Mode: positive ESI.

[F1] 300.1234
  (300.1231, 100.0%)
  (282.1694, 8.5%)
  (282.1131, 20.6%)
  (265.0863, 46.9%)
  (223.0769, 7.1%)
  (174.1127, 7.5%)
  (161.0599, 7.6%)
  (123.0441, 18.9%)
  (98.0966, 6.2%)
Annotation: Ion formula C17H18NO4+; adduct and structure open. Eluted at 3.0 min.
Peak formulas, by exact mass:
98.0966 = C6H12N+
123.0441 = C7H7O2+ (loss of C10H11NO2)
161.0599 = C10H9O2+ (loss of C7H9NO2)
265.0863 = C17H13O3+ (loss of H2O + NH3)
282.1131 = C17H16NO3+ (loss of H2O)
300.1231 = C17H18NO4+ (precursor)

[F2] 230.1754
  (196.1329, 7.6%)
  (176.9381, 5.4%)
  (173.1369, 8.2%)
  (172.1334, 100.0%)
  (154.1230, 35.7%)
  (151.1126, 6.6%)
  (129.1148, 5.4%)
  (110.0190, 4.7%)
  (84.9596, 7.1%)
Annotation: Ion C12H24NO3+, likely [M+H]+ of C12H23NO3; structure open. Eluted at 2.1 min.
Peak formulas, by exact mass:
151.1126 = C10H15O+ (loss of C2H9NO2)
154.1230 = C9H16NO+ (loss of C3H8O2)
172.1334 = C9H18NO2+ (loss of C3H6O)
196.1329 = C11H18NO2+ (loss of CH6O)

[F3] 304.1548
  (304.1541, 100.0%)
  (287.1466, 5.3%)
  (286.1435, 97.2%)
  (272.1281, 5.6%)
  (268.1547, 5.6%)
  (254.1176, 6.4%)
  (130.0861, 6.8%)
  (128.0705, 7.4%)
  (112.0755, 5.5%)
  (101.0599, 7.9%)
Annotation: Ion C17H22NO4+, likely [M+H]+ of C17H21NO4; structure open. Eluted at 0.4 min.
Structure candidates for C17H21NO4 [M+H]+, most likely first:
Hydromorphinol, CN1CCC23c4c5ccc(O)c4OC2C(O)CCC3(O)C1C5 (25%)
nor-6-Oxycodol, COc1ccc2c3c1OC1C(O)CCC4(O)C(C2)NCCC314 (10%)
COc1cc2c(cc1O)C13C=CC(OC)CC1N(CC3)C2O (in silico) (3%)
COC1CCC23CC(O)N(Cc4cc5c(cc42)OCO5)C3C1 (in silico) (3%)
not listed (59%)
Peak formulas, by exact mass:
101.0599 = C5H9O2+
112.0755 = C6H10NO+ (loss of C11H12O3)
128.0705 = C6H10NO2+ (loss of C11H12O2)
130.0861 = C6H12NO2+ (loss of C11H10O2)
254.1176 = C16H16NO2+ (loss of CH6O2)
272.1281 = C16H18NO3+ (loss of CH4O)
286.1435 = C17H20NO3+ (loss of H2O)
304.1541 = C17H22NO4+ (precursor)

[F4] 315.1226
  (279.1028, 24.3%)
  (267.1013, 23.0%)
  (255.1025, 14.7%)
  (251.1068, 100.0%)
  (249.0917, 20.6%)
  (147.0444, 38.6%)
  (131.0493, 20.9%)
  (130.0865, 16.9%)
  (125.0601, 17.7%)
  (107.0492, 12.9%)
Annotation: Formula only (level 4): C18H18O5, [M+H]+. Eluted at 2.9 min.
Peak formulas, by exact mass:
107.0492 = C7H7O+
125.0601 = C7H9O2+ (loss of C11H10O3)
131.0493 = C9H7O+ (loss of C9H12O4)
147.0444 = C9H7O2+ (loss of C9H12O3)
249.0917 = C17H13O2+ (loss of CH6O3)
251.1068 = C17H15O2+ (loss of CH2O2 + H2O)
255.1025 = C16H15O3+ (loss of C2H4O2)
267.1013 = C17H15O3+ (loss of CH4O2)
279.1028 = C18H15O3+ (loss of 2 H2O)

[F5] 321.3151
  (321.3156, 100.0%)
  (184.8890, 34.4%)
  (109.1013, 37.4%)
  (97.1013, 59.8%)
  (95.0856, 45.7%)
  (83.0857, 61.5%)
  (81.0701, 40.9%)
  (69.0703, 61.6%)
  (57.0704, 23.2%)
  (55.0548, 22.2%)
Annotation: Ion formula C22H41O+; adduct and structure open. Likely class: Fatty Acyls. Eluted at 9.0 min.
Peak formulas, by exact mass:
55.0548 = C4H7+
57.0704 = C4H9+
69.0703 = C5H9+
81.0701 = C6H9+
83.0857 = C6H11+
95.0856 = C7H11+
97.1013 = C7H13+
109.1013 = C8H13+
321.3156 = C22H41O+ (precursor)

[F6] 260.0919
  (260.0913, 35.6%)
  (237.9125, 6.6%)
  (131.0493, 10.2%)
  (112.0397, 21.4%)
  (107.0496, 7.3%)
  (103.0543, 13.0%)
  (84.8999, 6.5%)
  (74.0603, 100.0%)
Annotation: Ion formula C14H14NO4+; adduct and structure open. Eluted at 2.4 min.
Peak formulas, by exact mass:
74.0603 = C3H8NO+ (loss of C11H6O3)
103.0543 = C8H7+ (loss of C6H7NO4)
107.0496 = C7H7O+ (loss of C7H7NO3)
112.0397 = C5H6NO2+ (loss of C9H8O2)
131.0493 = C9H7O+ (loss of C5H7NO3)
260.0913 = C14H14NO4+ (precursor)

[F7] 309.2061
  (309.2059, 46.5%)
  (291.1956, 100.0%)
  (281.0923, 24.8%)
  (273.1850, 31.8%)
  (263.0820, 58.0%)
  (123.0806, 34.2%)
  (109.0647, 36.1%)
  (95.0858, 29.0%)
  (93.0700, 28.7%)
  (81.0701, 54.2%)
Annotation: Ion formula C18H29O4+; adduct and structure open. Eluted at 3.8 min.
Peak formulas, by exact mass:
81.0701 = C6H9+
93.0700 = C7H9+
95.0858 = C7H11+
109.0647 = C7H9O+
123.0806 = C8H11O+ (loss of C10H18O3)
273.1850 = C18H25O2+ (loss of 2 H2O)
291.1956 = C18H27O3+ (loss of H2O)
309.2059 = C18H29O4+ (precursor)

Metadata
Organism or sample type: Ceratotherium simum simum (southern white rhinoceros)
Acquired on: Q Exactive
Extract: methanol-water (1:1)
Latitude and longitude as deposited: 32.88 N, 117.23 W
Sex: female
Method: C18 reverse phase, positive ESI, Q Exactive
Material: feces
Setting: zoo
Health: healthy
Study: SD Zoo - Rhino fecal samples 2019
Tags: Rhino, fecal
